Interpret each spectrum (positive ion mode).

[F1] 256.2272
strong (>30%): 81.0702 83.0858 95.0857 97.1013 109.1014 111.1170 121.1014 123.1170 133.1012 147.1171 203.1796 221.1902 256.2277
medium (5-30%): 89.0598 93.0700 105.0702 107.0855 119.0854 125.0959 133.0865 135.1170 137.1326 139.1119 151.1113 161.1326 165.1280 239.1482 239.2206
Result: The ion is C15H30NO2+. RT = 10.0 min.
Peaks: 81.0702 = C6H9+ | 83.0858 = C6H11+ | 93.0700 = C7H9+ | 95.0857 = C7H11+ | 97.1013 = C7H13+ | 105.0702 = C8H9+ | 107.0855 = C8H11+ | 109.1014 = C8H13+ | 111.1170 = C8H15+ | 119.0854 = C9H11+ | 121.1014 = C9H13+ | 123.1170 = C9H15+ | 125.0959 = C8H13O+ | 133.1012 = C10H13+ | 135.1170 = C10H15+ | 137.1326 = C10H17+ | 139.1119 = C9H15O+ | 161.1326 = C12H17+ loss of C3H13NO2 | 203.1796 = C15H23+ loss of 2 H2O + NH3 | 221.1902 = C15H25O+ loss of H2O + NH3 | 256.2277 = C15H30NO2+ precursor

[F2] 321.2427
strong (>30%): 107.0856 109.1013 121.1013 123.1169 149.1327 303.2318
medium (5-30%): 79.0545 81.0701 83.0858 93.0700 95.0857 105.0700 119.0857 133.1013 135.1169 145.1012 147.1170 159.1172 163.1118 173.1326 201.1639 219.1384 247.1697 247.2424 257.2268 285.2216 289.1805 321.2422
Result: The ion is C20H33O3+. RT = 10.1 min.
Peaks: 79.0545 = C6H7+ | 81.0701 = C6H9+ | 83.0858 = C6H11+ | 93.0700 = C7H9+ | 95.0857 = C7H11+ | 105.0700 = C8H9+ | 107.0856 = C8H11+ | 109.1013 = C8H13+ | 119.0857 = C9H11+ | 121.1013 = C9H13+ | 123.1169 = C9H15+ | 133.1013 = C10H13+ | 135.1169 = C10H15+ | 145.1012 = C11H13+ | 147.1170 = C11H15+ | 149.1327 = C11H17+ | 159.1172 = C12H15+ | 163.1118 = C11H15O+ | 173.1326 = C13H17+ | 201.1639 = C15H21+ | 219.1384 = C14H19O2+ | 247.1697 = C16H23O2+ loss of C4H10O | 247.2424 = C18H31+ loss of C2H2O3 | 257.2268 = C19H29+ loss of CH2O2 + H2O | 285.2216 = C20H29O+ loss of 2 H2O | 303.2318 = C20H31O2+ loss of H2O | 321.2422 = C20H33O3+ precursor

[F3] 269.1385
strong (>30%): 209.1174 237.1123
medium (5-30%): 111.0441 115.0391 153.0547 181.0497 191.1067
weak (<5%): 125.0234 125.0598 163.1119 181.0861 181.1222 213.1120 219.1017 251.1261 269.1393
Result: The ion is C14H21O5+. RT = 10.0 min.
Peaks: 111.0441 = C6H7O2+ | 115.0391 = C5H7O3+ | 153.0547 = C8H9O3+ | 181.0497 = C9H9O4+ loss of C5H12O | 181.1222 = C11H17O2+ loss of C3H4O3 | 191.1067 = C12H15O2+ loss of C2H6O3 | 209.1174 = C12H17O3+ loss of C2H4O2 | 213.1120 = C11H17O4+ loss of C3H4O | 237.1123 = C13H17O4+ loss of CH4O | 269.1393 = C14H21O5+ precursor

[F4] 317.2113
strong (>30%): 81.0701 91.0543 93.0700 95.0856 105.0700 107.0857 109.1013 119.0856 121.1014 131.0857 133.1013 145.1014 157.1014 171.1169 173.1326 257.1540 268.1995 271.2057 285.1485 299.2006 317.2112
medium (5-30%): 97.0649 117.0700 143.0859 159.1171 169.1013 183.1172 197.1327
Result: Likely formula C20H28O3 ([M+H]+, ion C20H29O3+). RT = 10.0 min.
Candidates for C20H28O3 [M+H]+, with the chance of each: hydroxyretinoate, CC(C=CC1=C(C)C(O)CCC1(C)C)=CC=CC(C)=CC(=O)O 0.39 | CC1=CCCC2(C)OC2CCC(C)=CC2OC(=O)C(C)=C2CC1 0.08 | Euniolide, C=C1C(=O)OC2CC(C)=CCCC(C)=CCCC3(C)OC3CC12 0.05 | something else 0.48
Peaks: 81.0701 = C6H9+ | 91.0543 = C7H7+ | 93.0700 = C7H9+ | 95.0856 = C7H11+ | 97.0649 = C6H9O+ | 105.0700 = C8H9+ | 107.0857 = C8H11+ | 109.1013 = C8H13+ | 117.0700 = C9H9+ | 119.0856 = C9H11+ | 121.1014 = C9H13+ | 131.0857 = C10H11+ | 133.1013 = C10H13+ | 143.0859 = C11H11+ | 145.1014 = C11H13+ | 157.1014 = C12H13+ | 159.1171 = C12H15+ | 169.1013 = C13H13+ | 171.1169 = C13H15+ | 173.1326 = C13H17+ | 183.1172 = C14H15+ | 197.1327 = C15H17+ | 257.1540 = C17H21O2+ loss of C3H8O | 271.2057 = C19H27O+ loss of CH2O2 | 299.2006 = C20H27O2+ loss of H2O | 317.2112 = C20H29O3+ precursor

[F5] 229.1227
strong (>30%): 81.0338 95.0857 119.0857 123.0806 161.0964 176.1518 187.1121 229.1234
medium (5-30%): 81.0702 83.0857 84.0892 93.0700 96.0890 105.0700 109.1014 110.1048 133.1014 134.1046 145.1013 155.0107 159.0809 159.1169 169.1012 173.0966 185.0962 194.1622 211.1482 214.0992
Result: The ion is C15H17O2+. RT = 10.1 min.
Peaks: 81.0338 = C5H5O+ | 81.0702 = C6H9+ | 83.0857 = C6H11+ | 93.0700 = C7H9+ | 95.0857 = C7H11+ | 105.0700 = C8H9+ | 109.1014 = C8H13+ | 119.0857 = C9H11+ | 123.0806 = C8H11O+ | 133.1014 = C10H13+ loss of C5H4O2 | 145.1013 = C11H13+ loss of C4H4O2 | 159.0809 = C11H11O+ loss of C4H6O | 159.1169 = C12H15+ loss of C3H2O2 | 161.0964 = C11H13O+ loss of C4H4O | 169.1012 = C13H13+ loss of C2H4O2 | 173.0966 = C12H13O+ loss of C3H4O | 185.0962 = C13H13O+ loss of C2H4O | 187.1121 = C13H15O+ loss of C2H2O | 214.0992 = C14H14O2+• | 229.1234 = C15H17O2+ precursor

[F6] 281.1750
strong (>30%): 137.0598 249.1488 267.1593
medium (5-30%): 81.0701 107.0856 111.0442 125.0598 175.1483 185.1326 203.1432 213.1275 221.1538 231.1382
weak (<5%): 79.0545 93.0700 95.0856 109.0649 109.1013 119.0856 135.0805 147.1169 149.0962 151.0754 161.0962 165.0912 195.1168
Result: Likely formula C16H24O4 ([M+H]+, ion C16H25O4+). RT = 10.1 min.
Peaks: 81.0701 = C6H9+ | 95.0856 = C7H11+ | 107.0856 = C8H11+ | 111.0442 = C6H7O2+ | 119.0856 = C9H11+ | 125.0598 = C7H9O2+ | 137.0598 = C8H9O2+ | 175.1483 = C13H19+ | 185.1326 = C14H17+ loss of C2H8O4 | 203.1432 = C14H19O+ loss of C2H6O3 | 213.1275 = C15H17O+ loss of CH8O3 | 221.1538 = C14H21O2+ loss of C2H4O2 | 231.1382 = C15H19O2+ loss of CH6O2 | 249.1488 = C15H21O3+ loss of CH4O | 267.1593 = C15H23O4+ loss of CH2

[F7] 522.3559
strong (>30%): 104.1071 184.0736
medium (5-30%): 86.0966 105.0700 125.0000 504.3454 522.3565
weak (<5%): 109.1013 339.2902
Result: lysophosphatidylcholine; LPC 18:1; C26H52NO7P; [M+H]+. RT = 10.2 min.
Peaks: 86.0966 = C5H12N+ | 104.1071 = C5H14NO+ | 105.0700 = C8H9+ | 125.0000 = C2H6O4P+ | 184.0736 = C5H15NO4P+ | 504.3454 = C26H51NO6P+ loss of H2O | 522.3565 = C26H53NO7P+ precursor

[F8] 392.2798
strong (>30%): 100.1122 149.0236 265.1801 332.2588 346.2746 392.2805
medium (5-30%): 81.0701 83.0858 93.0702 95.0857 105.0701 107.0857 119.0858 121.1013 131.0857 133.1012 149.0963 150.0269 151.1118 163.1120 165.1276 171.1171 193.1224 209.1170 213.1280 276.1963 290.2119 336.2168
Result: The ion is C23H38NO4+. RT = 10.2 min.
Peaks: 81.0701 = C6H9+ | 83.0858 = C6H11+ | 93.0702 = C7H9+ | 95.0857 = C7H11+ | 100.1122 = C6H14N+ | 105.0701 = C8H9+ | 107.0857 = C8H11+ | 119.0858 = C9H11+ | 121.1013 = C9H13+ | 131.0857 = C10H11+ | 133.1012 = C10H13+ | 149.0236 = C8H5O3+ | 149.0963 = C10H13O+ | 151.1118 = C10H15O+ | 163.1120 = C11H15O+ | 165.1276 = C11H17O+ | 171.1171 = C13H15+ | 193.1224 = C12H17O2+ | 209.1170 = C12H17O3+ | 213.1280 = C15H17O+ | 265.1801 = C16H25O3+ | 276.1963 = C17H26NO2+ | 290.2119 = C18H28NO2+ | 332.2588 = C21H34NO2+ loss of C2H4O2 | 336.2168 = C19H30NO4+ loss of C4H8 | 346.2746 = C22H36NO2+ loss of CH2O2 | 392.2805 = C23H38NO4+ precursor

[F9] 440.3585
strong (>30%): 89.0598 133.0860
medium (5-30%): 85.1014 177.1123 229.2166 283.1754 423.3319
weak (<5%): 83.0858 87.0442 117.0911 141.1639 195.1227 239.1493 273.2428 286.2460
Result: Likely formula C22H46O7 ([M+NH4]+, ion C22H50NO7+). Likely class: Organooxygen compounds. RT = 10.2 min.
Candidates for C22H46O7 [M+NH4]+, with the chance of each: CCCCCCCCCCOCCOCCOCCOCCOCCOCCO 0.45 | CC(C)CCCCCCCOCCOCCOCCOCCOCCOCCO 0.06 | something else 0.49
Peaks: 85.1014 = C6H13+ | 89.0598 = C4H9O2+ | 133.0860 = C6H13O3+ | 177.1123 = C8H17O4+ | 229.2166 = C14H29O2+ | 283.1754 = C12H27O7+ | 423.3319 = C22H47O7+ loss of NH3

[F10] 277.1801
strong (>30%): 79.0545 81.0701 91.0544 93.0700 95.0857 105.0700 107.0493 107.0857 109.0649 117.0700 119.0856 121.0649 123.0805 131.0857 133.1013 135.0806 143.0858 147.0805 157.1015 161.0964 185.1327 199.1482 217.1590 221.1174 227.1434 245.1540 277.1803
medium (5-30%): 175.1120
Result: The ion is C17H25O3+. RT = 10.1 min.
Peaks: 79.0545 = C6H7+ | 81.0701 = C6H9+ | 91.0544 = C7H7+ | 93.0700 = C7H9+ | 95.0857 = C7H11+ | 105.0700 = C8H9+ | 107.0493 = C7H7O+ | 107.0857 = C8H11+ | 109.0649 = C7H9O+ | 117.0700 = C9H9+ | 119.0856 = C9H11+ | 121.0649 = C8H9O+ | 123.0805 = C8H11O+ | 131.0857 = C10H11+ | 133.1013 = C10H13+ | 135.0806 = C9H11O+ | 143.0858 = C11H11+ | 147.0805 = C10H11O+ | 157.1015 = C12H13+ | 161.0964 = C11H13O+ | 175.1120 = C12H15O+ | 185.1327 = C14H17+ loss of C3H8O3 | 199.1482 = C15H19+ loss of C2H6O3 | 217.1590 = C15H21O+ loss of C2H4O2 | 221.1174 = C13H17O3+ loss of C4H8 | 227.1434 = C16H19O+ loss of CH6O2 | 245.1540 = C16H21O2+ loss of CH4O | 277.1803 = C17H25O3+ precursor

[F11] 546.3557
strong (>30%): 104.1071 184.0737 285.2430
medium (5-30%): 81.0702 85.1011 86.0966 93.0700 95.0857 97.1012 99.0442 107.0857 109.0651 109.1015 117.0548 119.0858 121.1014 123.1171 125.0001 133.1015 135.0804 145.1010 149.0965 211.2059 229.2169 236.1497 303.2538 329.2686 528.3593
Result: LPC 20:3, C28H52NO7P, [M+H]+; lysophosphatidylcholine by its class-specific fragments. RT = 10.0 min.
Peaks: 81.0702 = C6H9+ | 85.1011 = C6H13+ | 86.0966 = C5H12N+ | 93.0700 = C7H9+ | 95.0857 = C7H11+ | 97.1012 = C7H13+ | 99.0442 = C5H7O2+ | 104.1071 = C5H14NO+ | 107.0857 = C8H11+ | 109.0651 = C7H9O+ | 109.1015 = C8H13+ | 117.0548 = C5H9O3+ | 119.0858 = C9H11+ | 121.1014 = C9H13+ | 123.1171 = C9H15+ | 125.0001 = C2H6O4P+ | 133.1015 = C10H13+ | 135.0804 = C9H11O+ | 145.1010 = C11H13+ | 149.0965 = C10H13O+ | 184.0737 = C5H15NO4P+ | 211.2059 = C14H27O+ | 229.2169 = C14H29O2+ | 285.2430 = C17H33O3+ | 303.2538 = C17H35O4+ | 329.2686 = C19H37O4+

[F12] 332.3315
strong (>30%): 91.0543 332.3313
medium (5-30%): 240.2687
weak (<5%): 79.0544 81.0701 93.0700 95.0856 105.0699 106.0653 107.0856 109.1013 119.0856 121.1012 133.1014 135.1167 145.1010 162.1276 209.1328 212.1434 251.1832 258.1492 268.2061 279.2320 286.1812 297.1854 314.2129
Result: [M]+ of C23H42N: Benzyl-dimethyl-tetradecylammonium, CCCCCCCCCCCCCC[N+](C)(C)Cc1ccccc1, or an isomer much like it. RT = 10.1 min.
Candidates for C23H42N [M]+, with the chance of each: Benzyl-dimethyl-tetradecylammonium, CCCCCCCCCCCCCC[N+](C)(C)Cc1ccccc1 0.92 | something else 0.08
Peaks: 81.0701 = C6H9+ | 91.0543 = C7H7+ | 95.0856 = C7H11+ | 119.0856 = C9H11+ | 162.1276 = C11H16N+ | 240.2687 = C16H34N+ loss of C7H8 | 332.3313 = C23H42N+ precursor

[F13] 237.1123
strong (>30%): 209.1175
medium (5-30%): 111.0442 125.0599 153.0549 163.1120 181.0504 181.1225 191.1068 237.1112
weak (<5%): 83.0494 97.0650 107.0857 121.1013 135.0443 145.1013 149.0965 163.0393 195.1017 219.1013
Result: The ion is C13H17O4+. RT = 10.0 min.
Peaks: 83.0494 = C5H7O+ | 111.0442 = C6H7O2+ | 125.0599 = C7H9O2+ | 153.0549 = C8H9O3+ loss of C5H8O | 163.1120 = C11H15O+ loss of C2H2O3 | 181.0504 = C9H9O4+ loss of C4H8 | 181.1225 = C11H17O2+ loss of C2O2 | 191.1068 = C12H15O2+ loss of CH2O2 | 209.1175 = C12H17O3+ loss of CO | 237.1112 = C13H17O4+ precursor

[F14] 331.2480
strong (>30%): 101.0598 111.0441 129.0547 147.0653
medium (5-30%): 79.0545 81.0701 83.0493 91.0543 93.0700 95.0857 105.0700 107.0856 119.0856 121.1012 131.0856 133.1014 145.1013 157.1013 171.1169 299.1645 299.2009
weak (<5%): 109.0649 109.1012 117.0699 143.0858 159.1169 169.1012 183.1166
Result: Likely formula C18H34O5 ([M+H]+, ion C18H35O5+). RT = 10.2 min.
Peaks: 79.0545 = C6H7+ | 81.0701 = C6H9+ | 83.0493 = C5H7O+ | 91.0543 = C7H7+ | 93.0700 = C7H9+ | 95.0857 = C7H11+ | 101.0598 = C5H9O2+ | 105.0700 = C8H9+ | 107.0856 = C8H11+ | 109.0649 = C7H9O+ | 109.1012 = C8H13+ | 111.0441 = C6H7O2+ | 117.0699 = C9H9+ | 119.0856 = C9H11+ | 121.1012 = C9H13+ | 129.0547 = C6H9O3+ | 131.0856 = C10H11+ | 133.1014 = C10H13+ | 143.0858 = C11H11+ | 145.1013 = C11H13+ | 147.0653 = C6H11O4+ | 157.1013 = C12H13+ | 159.1169 = C12H15+ | 169.1012 = C13H13+ | 171.1169 = C13H15+

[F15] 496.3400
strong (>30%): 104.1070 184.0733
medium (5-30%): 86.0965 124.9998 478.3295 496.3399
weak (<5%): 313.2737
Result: Level 3: LPC 16:0 | C24H50NO7P | [M+H]+. RT = 10.0 min.
Peaks: 86.0965 = C5H12N+ | 104.1070 = C5H14NO+ | 124.9998 = C2H6O4P+ | 184.0733 = C5H15NO4P+ | 478.3295 = C24H49NO6P+ loss of H2O | 496.3399 = C24H51NO7P+ precursor

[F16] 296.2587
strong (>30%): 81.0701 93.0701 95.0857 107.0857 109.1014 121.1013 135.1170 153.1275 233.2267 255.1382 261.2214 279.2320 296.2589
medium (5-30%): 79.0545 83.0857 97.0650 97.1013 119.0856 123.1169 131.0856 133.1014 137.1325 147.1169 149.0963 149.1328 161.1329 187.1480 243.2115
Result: The ion is C18H34NO2+. RT = 10.2 min.
Peaks: 79.0545 = C6H7+ | 81.0701 = C6H9+ | 83.0857 = C6H11+ | 93.0701 = C7H9+ | 95.0857 = C7H11+ | 97.0650 = C6H9O+ | 97.1013 = C7H13+ | 107.0857 = C8H11+ | 109.1014 = C8H13+ | 119.0856 = C9H11+ | 121.1013 = C9H13+ | 123.1169 = C9H15+ | 131.0856 = C10H11+ | 133.1014 = C10H13+ | 135.1170 = C10H15+ | 137.1325 = C10H17+ | 147.1169 = C11H15+ | 149.0963 = C10H13O+ | 149.1328 = C11H17+ | 153.1275 = C10H17O+ | 161.1329 = C12H17+ | 233.2267 = C17H29+ loss of CH5NO2 | 243.2115 = C18H27+ loss of 2 H2O + NH3 | 261.2214 = C18H29O+ loss of H2O + NH3 | 279.2320 = C18H31O2+ loss of NH3 | 296.2589 = C18H34NO2+ precursor

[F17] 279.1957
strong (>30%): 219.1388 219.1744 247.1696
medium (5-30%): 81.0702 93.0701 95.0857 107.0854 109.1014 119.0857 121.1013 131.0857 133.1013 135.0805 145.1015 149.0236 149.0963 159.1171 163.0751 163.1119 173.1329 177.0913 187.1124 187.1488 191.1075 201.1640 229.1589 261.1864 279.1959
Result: The ion is C17H27O3+. RT = 10.2 min.
Peaks: 81.0702 = C6H9+ | 93.0701 = C7H9+ | 95.0857 = C7H11+ | 107.0854 = C8H11+ | 109.1014 = C8H13+ | 119.0857 = C9H11+ | 121.1013 = C9H13+ | 131.0857 = C10H11+ | 133.1013 = C10H13+ | 135.0805 = C9H11O+ | 145.1015 = C11H13+ | 149.0963 = C10H13O+ | 159.1171 = C12H15+ | 163.0751 = C10H11O2+ | 163.1119 = C11H15O+ | 173.1329 = C13H17+ | 177.0913 = C11H13O2+ | 187.1488 = C14H19+ loss of C3H8O3 | 191.1075 = C12H15O2+ loss of C5H12O | 201.1640 = C15H21+ loss of C2H6O3 | 219.1388 = C14H19O2+ loss of C3H8O | 219.1744 = C15H23O+ loss of C2H4O2 | 229.1589 = C16H21O+ loss of CH6O2 | 247.1696 = C16H23O2+ loss of CH4O | 279.1959 = C17H27O3+ precursor

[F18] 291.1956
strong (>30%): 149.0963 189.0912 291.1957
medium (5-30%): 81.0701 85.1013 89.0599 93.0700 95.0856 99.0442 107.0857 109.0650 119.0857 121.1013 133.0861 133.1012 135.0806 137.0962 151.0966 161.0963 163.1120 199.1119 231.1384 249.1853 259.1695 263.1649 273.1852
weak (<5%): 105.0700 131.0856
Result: The ion is C18H27O3+. RT = 10.0 min.
Peaks: 81.0701 = C6H9+ | 85.1013 = C6H13+ | 93.0700 = C7H9+ | 95.0856 = C7H11+ | 99.0442 = C5H7O2+ | 105.0700 = C8H9+ | 107.0857 = C8H11+ | 109.0650 = C7H9O+ | 119.0857 = C9H11+ | 121.1013 = C9H13+ | 131.0856 = C10H11+ | 133.1012 = C10H13+ | 135.0806 = C9H11O+ | 137.0962 = C9H13O+ | 149.0963 = C10H13O+ | 161.0963 = C11H13O+ | 163.1120 = C11H15O+ | 189.0912 = C12H13O2+ | 231.1384 = C15H19O2+ loss of C3H8O | 249.1853 = C16H25O2+ loss of C2H2O | 259.1695 = C17H23O2+ loss of CH4O | 263.1649 = C16H23O3+ loss of C2H4 | 273.1852 = C18H25O2+ loss of H2O | 291.1957 = C18H27O3+ precursor

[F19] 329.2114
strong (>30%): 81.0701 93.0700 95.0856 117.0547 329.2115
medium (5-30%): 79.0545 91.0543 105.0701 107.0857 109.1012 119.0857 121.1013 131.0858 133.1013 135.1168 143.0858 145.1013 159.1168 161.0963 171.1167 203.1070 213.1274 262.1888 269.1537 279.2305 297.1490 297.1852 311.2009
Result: The ion is C21H29O3+. RT = 10.1 min.
Peaks: 79.0545 = C6H7+ | 81.0701 = C6H9+ | 91.0543 = C7H7+ | 93.0700 = C7H9+ | 95.0856 = C7H11+ | 105.0701 = C8H9+ | 107.0857 = C8H11+ | 109.1012 = C8H13+ | 117.0547 = C5H9O3+ | 119.0857 = C9H11+ | 121.1013 = C9H13+ | 131.0858 = C10H11+ | 133.1013 = C10H13+ | 135.1168 = C10H15+ | 143.0858 = C11H11+ | 145.1013 = C11H13+ | 159.1168 = C12H15+ | 161.0963 = C11H13O+ | 171.1167 = C13H15+ | 203.1070 = C13H15O2+ | 213.1274 = C15H17O+ | 269.1537 = C18H21O2+ loss of C3H8O | 297.1852 = C20H25O2+ loss of CH4O | 311.2009 = C21H27O2+ loss of H2O | 329.2115 = C21H29O3+ precursor

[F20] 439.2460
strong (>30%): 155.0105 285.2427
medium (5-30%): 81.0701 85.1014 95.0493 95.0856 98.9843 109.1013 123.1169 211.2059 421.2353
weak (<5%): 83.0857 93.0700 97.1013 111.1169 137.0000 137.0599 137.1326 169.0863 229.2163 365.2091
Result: The ion is C20H40O8P+. Likely class: Glycerophospholipids. RT = 10.2 min.
Peaks: 81.0701 = C6H9+ | 85.1014 = C6H13+ | 95.0493 = C6H7O+ | 95.0856 = C7H11+ | 98.9843 = H4O4P+ | 109.1013 = C8H13+ | 123.1169 = C9H15+ | 137.0000 = C3H6O4P+ | 155.0105 = C3H8O5P+ | 211.2059 = C14H27O+ | 285.2427 = C17H33O3+ | 421.2353 = C20H38O7P+ loss of H2O

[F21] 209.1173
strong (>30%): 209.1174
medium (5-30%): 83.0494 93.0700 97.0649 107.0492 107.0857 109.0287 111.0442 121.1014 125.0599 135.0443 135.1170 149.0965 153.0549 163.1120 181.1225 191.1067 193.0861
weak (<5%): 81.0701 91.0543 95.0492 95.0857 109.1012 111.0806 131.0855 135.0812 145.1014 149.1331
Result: The ion is C12H17O3+. RT = 10.0 min.
Peaks: 81.0701 = C6H9+ | 83.0494 = C5H7O+ | 91.0543 = C7H7+ | 93.0700 = C7H9+ | 95.0492 = C6H7O+ | 95.0857 = C7H11+ | 97.0649 = C6H9O+ | 107.0492 = C7H7O+ | 107.0857 = C8H11+ | 109.0287 = C6H5O2+ | 109.1012 = C8H13+ | 111.0442 = C6H7O2+ loss of C6H10O | 111.0806 = C7H11O+ loss of C5H6O2 | 121.1014 = C9H13+ loss of C3H4O3 | 125.0599 = C7H9O2+ loss of C5H8O | 131.0855 = C10H11+ loss of C2H6O3 | 135.0443 = C8H7O2+ loss of C4H10O | 135.0812 = C9H11O+ loss of C3H6O2 | 135.1170 = C10H15+ loss of C2H2O3 | 145.1014 = C11H13+ loss of CH2O2 + H2O | 149.0965 = C10H13O+ loss of C2H4O2 | 153.0549 = C8H9O3+ loss of C4H8 | 163.1120 = C11H15O+ loss of CH2O2 | 181.1225 = C11H17O2+ loss of CO | 191.1067 = C12H15O2+ loss of H2O | 193.0861 = C11H13O3+ loss of CH4 | 209.1174 = C12H17O3+ precursor

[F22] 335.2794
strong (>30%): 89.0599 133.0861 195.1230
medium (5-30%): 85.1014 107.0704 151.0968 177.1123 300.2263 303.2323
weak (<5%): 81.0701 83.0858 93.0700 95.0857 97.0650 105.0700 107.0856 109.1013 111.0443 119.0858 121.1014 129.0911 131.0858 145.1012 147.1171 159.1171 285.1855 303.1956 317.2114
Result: Likely formula C18H38O5 ([M+H]+, ion C18H39O5+). Likely class: Organooxygen compounds. RT = 10.2 min.
Candidates for C18H38O5 [M+H]+, with the chance of each: 2-[2-[2-(2-decoxyethoxy)ethoxy]ethoxy]ethanol, CCCCCCCCCCOCCOCCOCCOCCO 0.30 | 2-[2-[2-[2-(3-methylnonoxy)ethoxy]ethoxy]ethoxy]ethanol, CCCCCCC(C)CCOCCOCCOCCOCCO 0.07 | 2-[2-[2-[2-(8-methylnonoxy)ethoxy]ethoxy]ethoxy]ethanol, CC(C)CCCCCCCOCCOCCOCCOCCO 0.06 | 2-[2-[2-[2-(7-methylnonoxy)ethoxy]ethoxy]ethoxy]ethanol, CCC(C)CCCCCCOCCOCCOCCOCCO 0.03 | something else 0.54
Peaks: 81.0701 = C6H9+ | 85.1014 = C6H13+ | 107.0704 = C4H11O3+ | 107.0856 = C8H11+ | 109.1013 = C8H13+ | 151.0968 = C6H15O4+ | 195.1230 = C8H19O5+

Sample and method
Source given for the study: Ocean Environmental Samples
Instrument: Q Exactive
Method: Q Exactive
Project: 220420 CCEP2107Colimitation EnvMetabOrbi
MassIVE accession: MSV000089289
